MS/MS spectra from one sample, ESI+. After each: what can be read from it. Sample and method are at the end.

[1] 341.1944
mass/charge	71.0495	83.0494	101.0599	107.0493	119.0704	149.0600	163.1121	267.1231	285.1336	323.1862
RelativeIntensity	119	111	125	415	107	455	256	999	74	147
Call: Likely formula C18H28O6 ([M+H]+, ion C18H29O6+). Likely class: Benzene and substituted derivatives. Estimated probability 1.00. Retention 10.8 min.
Assigned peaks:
m/z 323.1862 C18H27O5+ (loss of H2O)
m/z 285.1336 C14H21O6+ (loss of C4H8)
m/z 267.1231 C14H19O5+ (loss of C4H10O)
m/z 163.1121 C11H15O+
m/z 149.0600 C9H9O2+
m/z 119.0704 C5H11O3+
m/z 107.0493 C7H7O+
m/z 101.0599 C5H9O2+
m/z 83.0494 C5H7O+
m/z 71.0495 C4H7O+
Ranked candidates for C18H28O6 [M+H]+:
CC(C)(C)c1cc(CCC(=O)OCC(CO)(CO)CO)ccc1O (in silico): 0.21
something else: 0.79

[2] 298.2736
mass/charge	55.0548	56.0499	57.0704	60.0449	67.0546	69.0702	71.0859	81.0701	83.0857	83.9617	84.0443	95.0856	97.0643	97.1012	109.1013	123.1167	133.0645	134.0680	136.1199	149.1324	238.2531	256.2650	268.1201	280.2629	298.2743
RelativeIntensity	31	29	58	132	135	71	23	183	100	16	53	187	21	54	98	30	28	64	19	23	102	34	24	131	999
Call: Ion formula C18H36NO2+; adduct and structure open. Estimated probability 1.00. Retention 10.5 min.
Assigned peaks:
m/z 298.2743 C18H36NO2+ (precursor)
m/z 280.2629 C18H34NO+ (loss of H2O)
m/z 256.2650 C16H34NO+ (loss of C2H2O)
m/z 238.2531 C16H32N+ (loss of C2H4O2)
m/z 149.1324 C11H17+
m/z 123.1167 C9H15+
m/z 109.1013 C8H13+
m/z 97.1012 C7H13+
m/z 97.0643 C6H9O+
m/z 95.0856 C7H11+
m/z 84.0443 C4H6NO+
m/z 83.0857 C6H11+
m/z 81.0701 C6H9+
m/z 71.0859 C5H11+
m/z 69.0702 C5H9+
m/z 67.0546 C5H7+
m/z 60.0449 C2H6NO+
m/z 57.0704 C4H9+
m/z 56.0499 C3H6N+
m/z 55.0548 C4H7+

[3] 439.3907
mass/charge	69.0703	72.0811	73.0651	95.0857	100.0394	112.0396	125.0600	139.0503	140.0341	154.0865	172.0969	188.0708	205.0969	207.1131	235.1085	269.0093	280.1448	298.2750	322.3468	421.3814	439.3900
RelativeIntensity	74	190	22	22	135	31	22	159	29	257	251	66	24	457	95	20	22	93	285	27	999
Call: Formula only (level 4): C26H50N2O3, [M+H]+. Retention 10.7 min.
Assigned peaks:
m/z 439.3900 C26H51N2O3+ (precursor)
m/z 322.3468 C22H44N+
m/z 298.2750 C18H36NO2+
m/z 172.0969 C8H14NO3+
m/z 154.0865 C8H12NO2+
m/z 140.0341 C6H6NO3+
m/z 139.0503 C6H7N2O2+
m/z 125.0600 C7H9O2+
m/z 112.0396 C5H6NO2+
m/z 100.0394 C4H6NO2+
m/z 95.0857 C7H11+
m/z 73.0651 C4H9O+
m/z 72.0811 C4H10N+
m/z 69.0703 C5H9+

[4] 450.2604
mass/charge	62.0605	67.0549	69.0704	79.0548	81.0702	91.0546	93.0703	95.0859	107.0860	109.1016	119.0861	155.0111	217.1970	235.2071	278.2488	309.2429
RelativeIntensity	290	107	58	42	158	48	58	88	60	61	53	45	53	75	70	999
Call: [M+H]+ of LPE 16:2, C21H40NO7P (rule-based lipid annotation). Retention 10.8 min.
Assigned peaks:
m/z 309.2429 C19H33O3+
m/z 278.2488 C18H32NO+
m/z 155.0111 C3H8O5P+
m/z 119.0861 C9H11+
m/z 109.1016 C8H13+
m/z 107.0860 C8H11+
m/z 95.0859 C7H11+
m/z 93.0703 C7H9+
m/z 91.0546 C7H7+
m/z 81.0702 C6H9+
m/z 79.0548 C6H7+
m/z 69.0704 C5H9+
m/z 67.0549 C5H7+
m/z 62.0605 C2H8NO+

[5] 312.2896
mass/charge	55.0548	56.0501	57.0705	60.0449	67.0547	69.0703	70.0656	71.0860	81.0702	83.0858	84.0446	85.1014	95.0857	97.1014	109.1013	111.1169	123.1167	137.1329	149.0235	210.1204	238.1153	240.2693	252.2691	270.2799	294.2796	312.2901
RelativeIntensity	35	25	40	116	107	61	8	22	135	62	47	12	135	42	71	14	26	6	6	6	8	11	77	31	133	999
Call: Ion formula C19H38NO2+; adduct and structure open. Estimated probability 0.99. Retention 10.8 min.
Assigned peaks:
m/z 312.2901 C19H38NO2+ (precursor)
m/z 294.2796 C19H36NO+ (loss of H2O)
m/z 270.2799 C17H36NO+ (loss of C2H2O)
m/z 252.2691 C17H34N+ (loss of C2H4O2)
m/z 240.2693 C16H34N+ (loss of C3H4O2)
m/z 137.1329 C10H17+
m/z 123.1167 C9H15+
m/z 111.1169 C8H15+
m/z 109.1013 C8H13+
m/z 97.1014 C7H13+
m/z 95.0857 C7H11+
m/z 85.1014 C6H13+
m/z 84.0446 C4H6NO+
m/z 83.0858 C6H11+
m/z 81.0702 C6H9+
m/z 71.0860 C5H11+
m/z 70.0656 C4H8N+
m/z 69.0703 C5H9+
m/z 67.0547 C5H7+
m/z 60.0449 C2H6NO+
m/z 57.0705 C4H9+
m/z 56.0501 C3H6N+
m/z 55.0548 C4H7+

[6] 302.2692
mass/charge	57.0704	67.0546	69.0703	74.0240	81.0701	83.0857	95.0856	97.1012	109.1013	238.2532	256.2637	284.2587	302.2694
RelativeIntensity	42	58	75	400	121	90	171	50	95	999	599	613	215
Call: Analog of *NC(CO)C(=O)O with * = one 18:1 alkyl chain; mass difference -54.0470, -C4H6. Likely C17H35NO3, observed as [M+H]+. The scaffold is a hypothesis. Retention 10.6 min.
Assigned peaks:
m/z 302.2694 C17H36NO3+ (precursor)
m/z 284.2587 C17H34NO2+ (loss of H2O)
m/z 256.2637 C16H34NO+ (loss of CH2O2)
m/z 238.2532 C16H32N+ (loss of CH2O2 + H2O)
m/z 109.1013 C8H13+
m/z 97.1012 C7H13+
m/z 95.0856 C7H11+
m/z 83.0857 C6H11+
m/z 81.0701 C6H9+
m/z 69.0703 C5H9+
m/z 67.0546 C5H7+
m/z 57.0704 C4H9+

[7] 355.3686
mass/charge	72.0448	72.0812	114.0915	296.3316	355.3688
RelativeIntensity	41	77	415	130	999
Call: Level 2: C22H46N2O | [M+H]+ | C(CCCNCCCCCCCCCCCCCCCC)NC(C)=O Chain, branch and double-bond positions are not determined. Retention 10.7 min.
Assigned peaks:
m/z 355.3688 C22H47N2O+ (precursor)
m/z 296.3316 C20H42N+ (loss of C2H5NO)
m/z 114.0915 C6H12NO+
m/z 72.0812 C4H10N+
m/z 72.0448 C3H6NO+

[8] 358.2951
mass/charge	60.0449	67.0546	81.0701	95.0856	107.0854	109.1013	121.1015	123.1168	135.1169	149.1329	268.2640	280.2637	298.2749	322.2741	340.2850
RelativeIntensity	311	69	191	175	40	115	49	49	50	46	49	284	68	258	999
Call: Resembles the [M+H]+ spectrum of Cer 20:1;O2 (m/z 342.3003); the precursor differs by +O. Likely C20H39NO4, observed as [M+H]+. Treat the relationship as a lead only. Retention 10.7 min.
Assigned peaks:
m/z 340.2850 C20H38NO3+ (loss of H2O)
m/z 322.2741 C20H36NO2+ (loss of 2 H2O)
m/z 298.2749 C18H36NO2+ (loss of C2H4O2)
m/z 280.2637 C18H34NO+ (loss of C2H6O3)
m/z 268.2640 C17H34NO+ (loss of C3H6O3)
m/z 149.1329 C11H17+
m/z 135.1169 C10H15+
m/z 123.1168 C9H15+
m/z 121.1015 C9H13+
m/z 109.1013 C8H13+
m/z 107.0854 C8H11+
m/z 95.0856 C7H11+
m/z 81.0701 C6H9+
m/z 67.0546 C5H7+
m/z 60.0449 C2H6NO+

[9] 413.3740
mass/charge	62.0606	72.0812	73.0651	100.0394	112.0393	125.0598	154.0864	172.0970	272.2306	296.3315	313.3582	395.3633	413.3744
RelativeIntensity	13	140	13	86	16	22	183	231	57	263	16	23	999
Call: Likely formula C24H48N2O3 ([M+H]+, ion C24H49N2O3+). Estimated probability 0.99. Retention 10.6 min.
Assigned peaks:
m/z 413.3744 C24H49N2O3+ (precursor)
m/z 395.3633 C24H47N2O2+ (loss of H2O)
m/z 313.3582 C20H45N2+
m/z 296.3315 C20H42N+
m/z 172.0970 C8H14NO3+
m/z 154.0864 C8H12NO2+
m/z 125.0598 C7H9O2+
m/z 112.0393 C5H6NO2+
m/z 100.0394 C4H6NO2+
m/z 73.0651 C4H9O+
m/z 72.0812 C4H10N+
m/z 62.0606 C2H8NO+
Ranked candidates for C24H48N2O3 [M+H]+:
CCCCCCCCCCCCCCCCNCCCCNC(=O)CCC(=O)O (in silico): 0.21
something else: 0.79

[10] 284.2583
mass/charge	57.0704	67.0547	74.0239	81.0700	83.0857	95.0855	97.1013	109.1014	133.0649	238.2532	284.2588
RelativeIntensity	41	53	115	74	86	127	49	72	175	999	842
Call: Ion formula C17H34NO2+; adduct and structure open. Estimated probability 1.00. Co-elutes with scan 6, which gives this ion as a fragment: possibly formed in the source. Retention 10.6 min.
Assigned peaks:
m/z 284.2588 C17H34NO2+ (precursor)
m/z 238.2532 C16H32N+ (loss of CH2O2)
m/z 109.1014 C8H13+
m/z 97.1013 C7H13+
m/z 95.0855 C7H11+
m/z 83.0857 C6H11+
m/z 81.0700 C6H9+
m/z 74.0239 C2H4NO2+
m/z 67.0547 C5H7+
m/z 57.0704 C4H9+

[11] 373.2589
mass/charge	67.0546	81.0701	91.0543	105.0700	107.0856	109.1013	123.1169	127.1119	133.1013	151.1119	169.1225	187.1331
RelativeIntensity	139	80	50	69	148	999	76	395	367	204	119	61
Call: Ion formula C20H37O6+; adduct and structure open. Estimated probability 1.00. Retention 10.8 min.
Assigned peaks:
m/z 187.1331 C10H19O3+
m/z 169.1225 C10H17O2+
m/z 151.1119 C10H15O+
m/z 133.1013 C10H13+
m/z 127.1119 C8H15O+
m/z 123.1169 C9H15+
m/z 109.1013 C8H13+
m/z 107.0856 C8H11+
m/z 105.0700 C8H9+
m/z 91.0543 C7H7+
m/z 81.0701 C6H9+
m/z 67.0546 C5H7+
Ranked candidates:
verbalactone, CCCCCC1CC(O)CC(=O)OC(CCCCC)CC(O)CC(=O)O1 as [M+H]+: 0.09
4-Hydroxy-10-methyl-2-oxecanone, CC1CCCCCC(O)CC(=O)O1 as [2M+H]+: 0.04
4-hydroxy-6-(3-methylbutyl)oxan-2-one, CC(C)CCC1CC(O)CC(=O)O1 as [2M+H]+: 0.04
4-hydroxy-6-pentyloxan-2-one, CCCCCC1CC(O)CC(=O)O1 as [2M+H]+: 0.03
something else: 0.80

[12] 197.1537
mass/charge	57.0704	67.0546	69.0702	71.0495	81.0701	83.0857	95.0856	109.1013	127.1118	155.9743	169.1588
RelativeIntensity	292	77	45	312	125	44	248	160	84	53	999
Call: Ion formula C12H21O2+; adduct and structure open. Estimated probability 1.00. Retention 10.9 min.
Assigned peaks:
m/z 169.1588 C11H21O+ (loss of CO)
m/z 127.1118 C8H15O+ (loss of C4H6O)
m/z 109.1013 C8H13+ (loss of C4H8O2)
m/z 95.0856 C7H11+
m/z 83.0857 C6H11+
m/z 81.0701 C6H9+
m/z 71.0495 C4H7O+
m/z 69.0702 C5H9+
m/z 67.0546 C5H7+
m/z 57.0704 C4H9+

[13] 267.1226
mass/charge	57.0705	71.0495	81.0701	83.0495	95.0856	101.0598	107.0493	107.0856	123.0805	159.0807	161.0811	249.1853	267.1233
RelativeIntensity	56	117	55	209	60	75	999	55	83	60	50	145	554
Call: Ion formula C14H19O5+; adduct and structure open. Estimated probability 0.99. Retention 10.8 min.
Assigned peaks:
m/z 267.1233 C14H19O5+ (precursor)
m/z 161.0811 C7H13O4+
m/z 159.0807 C11H11O+
m/z 123.0805 C8H11O+
m/z 107.0856 C8H11+
m/z 107.0493 C7H7O+
m/z 101.0598 C5H9O2+
m/z 95.0856 C7H11+
m/z 83.0495 C5H7O+
m/z 81.0701 C6H9+
m/z 71.0495 C4H7O+
m/z 57.0705 C4H9+

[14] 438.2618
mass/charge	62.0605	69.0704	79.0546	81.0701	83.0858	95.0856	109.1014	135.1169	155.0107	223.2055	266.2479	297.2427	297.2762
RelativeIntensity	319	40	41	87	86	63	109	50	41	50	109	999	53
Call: Level 3: LPE 15:1 | C20H40NO7P | [M+H]+. The chain is known only by its carbons and double bonds. Retention 10.9 min.
Assigned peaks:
m/z 297.2427 C18H33O3+
m/z 266.2479 C17H32NO+
m/z 223.2055 C15H27O+
m/z 155.0107 C3H8O5P+
m/z 135.1169 C10H15+
m/z 109.1014 C8H13+
m/z 95.0856 C7H11+
m/z 83.0858 C6H11+
m/z 81.0701 C6H9+
m/z 79.0546 C6H7+
m/z 69.0704 C5H9+
m/z 62.0605 C2H8NO+

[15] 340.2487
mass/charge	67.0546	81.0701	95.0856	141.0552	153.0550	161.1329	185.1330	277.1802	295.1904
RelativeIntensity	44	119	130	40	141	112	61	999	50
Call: Ion formula C19H34NO4+; adduct and structure open. Estimated probability 0.99. Retention 10.7 min.
Assigned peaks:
m/z 295.1904 C17H27O4+ (loss of C2H7N)
m/z 277.1802 C17H25O3+ (loss of C2H9NO)
m/z 185.1330 C14H17+
m/z 161.1329 C12H17+
m/z 153.0550 C8H9O3+
m/z 141.0552 C7H9O3+
m/z 95.0856 C7H11+
m/z 81.0701 C6H9+
m/z 67.0546 C5H7+

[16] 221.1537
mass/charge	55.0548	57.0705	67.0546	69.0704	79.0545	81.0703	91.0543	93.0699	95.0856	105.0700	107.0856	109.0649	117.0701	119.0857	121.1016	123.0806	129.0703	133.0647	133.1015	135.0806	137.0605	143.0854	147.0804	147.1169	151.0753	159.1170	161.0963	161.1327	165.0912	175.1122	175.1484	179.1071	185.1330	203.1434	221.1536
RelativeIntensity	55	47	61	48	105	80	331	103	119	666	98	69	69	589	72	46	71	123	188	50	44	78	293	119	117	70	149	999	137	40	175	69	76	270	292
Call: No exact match. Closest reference: Dihydrojasmonic Acid, CCCCCC1C(=O)CCC1CC(=O)O ([M+H-H2O]+ 195.1380), shifted by +26.0157 (+C2H2). That gives C14H21O2+. Likely change: C2H2 more (two carbons and a double bond). The scaffold is a hypothesis. Retention 10.5 min.
Assigned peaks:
m/z 221.1536 C14H21O2+ (precursor)
m/z 203.1434 C14H19O+ (loss of H2O)
m/z 185.1330 C14H17+ (loss of 2 H2O)
m/z 179.1071 C11H15O2+ (loss of C3H6)
m/z 175.1484 C13H19+ (loss of CH2O2)
m/z 165.0912 C10H13O2+ (loss of C4H8)
m/z 161.1327 C12H17+ (loss of C2H4O2)
m/z 161.0963 C11H13O+ (loss of C3H8O)
m/z 159.1170 C12H15+ (loss of C2H6O2)
m/z 151.0753 C9H11O2+ (loss of C5H10)
m/z 147.1169 C11H15+ (loss of C3H6O2)
m/z 147.0804 C10H11O+ (loss of C4H10O)
m/z 143.0854 C11H11+ (loss of C3H10O2)
m/z 135.0806 C9H11O+ (loss of C5H10O)
m/z 133.1015 C10H13+ (loss of C4H8O2)
m/z 133.0647 C9H9O+ (loss of C5H12O)
m/z 123.0806 C8H11O+ (loss of C6H10O)
m/z 121.1016 C9H13+
m/z 119.0857 C9H11+
m/z 117.0701 C9H9+
m/z 109.0649 C7H9O+
m/z 107.0856 C8H11+
m/z 105.0700 C8H9+
m/z 95.0856 C7H11+
m/z 93.0699 C7H9+
m/z 91.0543 C7H7+
m/z 81.0703 C6H9+
m/z 79.0545 C6H7+
m/z 69.0704 C5H9+
m/z 67.0546 C5H7+
m/z 57.0705 C4H9+
m/z 55.0548 C4H7+

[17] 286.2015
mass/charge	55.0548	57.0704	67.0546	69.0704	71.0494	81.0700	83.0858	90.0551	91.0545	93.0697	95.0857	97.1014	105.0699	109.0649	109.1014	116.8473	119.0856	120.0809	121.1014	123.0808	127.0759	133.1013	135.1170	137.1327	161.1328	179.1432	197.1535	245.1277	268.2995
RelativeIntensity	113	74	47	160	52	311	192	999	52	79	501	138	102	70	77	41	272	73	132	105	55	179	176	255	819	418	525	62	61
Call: Ion formula C15H28NO4+; adduct and structure open. Estimated probability 1.00. Retention 10.8 min.
Assigned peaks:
m/z 197.1535 C12H21O2+ (loss of C3H7NO2)
m/z 179.1432 C12H19O+
m/z 161.1328 C12H17+
m/z 137.1327 C10H17+
m/z 135.1170 C10H15+
m/z 133.1013 C10H13+
m/z 127.0759 C7H11O2+
m/z 123.0808 C8H11O+
m/z 121.1014 C9H13+
m/z 120.0809 C8H10N+
m/z 119.0856 C9H11+
m/z 109.1014 C8H13+
m/z 109.0649 C7H9O+
m/z 105.0699 C8H9+
m/z 97.1014 C7H13+
m/z 95.0857 C7H11+
m/z 93.0697 C7H9+
m/z 91.0545 C7H7+
m/z 90.0551 C3H8NO2+
m/z 83.0858 C6H11+
m/z 81.0700 C6H9+
m/z 71.0494 C4H7O+
m/z 69.0704 C5H9+
m/z 67.0546 C5H7+
m/z 57.0704 C4H9+
m/z 55.0548 C4H7+

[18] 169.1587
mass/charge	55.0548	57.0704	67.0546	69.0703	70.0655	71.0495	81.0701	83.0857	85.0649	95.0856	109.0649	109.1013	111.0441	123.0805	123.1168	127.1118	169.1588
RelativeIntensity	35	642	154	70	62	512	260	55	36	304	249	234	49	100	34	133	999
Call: Ion formula C11H21O+; adduct and structure open. May be an in-source fragment. Estimated probability 1.00. Retention 10.9 min.
Assigned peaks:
m/z 169.1588 C11H21O+ (precursor)
m/z 127.1118 C8H15O+ (loss of C3H6)
m/z 123.1168 C9H15+ (loss of C2H6O)
m/z 109.1013 C8H13+ (loss of C3H8O)
m/z 95.0856 C7H11+ (loss of C4H10O)
m/z 85.0649 C5H9O+ (loss of C6H12)
m/z 83.0857 C6H11+ (loss of C5H10O)
m/z 81.0701 C6H9+ (loss of C5H12O)
m/z 71.0495 C4H7O+ (loss of C7H14)
m/z 69.0703 C5H9+
m/z 67.0546 C5H7+
m/z 57.0704 C4H9+
m/z 55.0548 C4H7+

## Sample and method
Species: Bacteroides thetaiotaomicron
MS platform: Q Exactive
This injection: treatment: Fries extract; time: 72 h; medium: PSB; extract: C18 SPE, methanol-water (1:1); method: C18 reverse phase, positive mode, Q Exactive; strain: VPI-5482
Dataset: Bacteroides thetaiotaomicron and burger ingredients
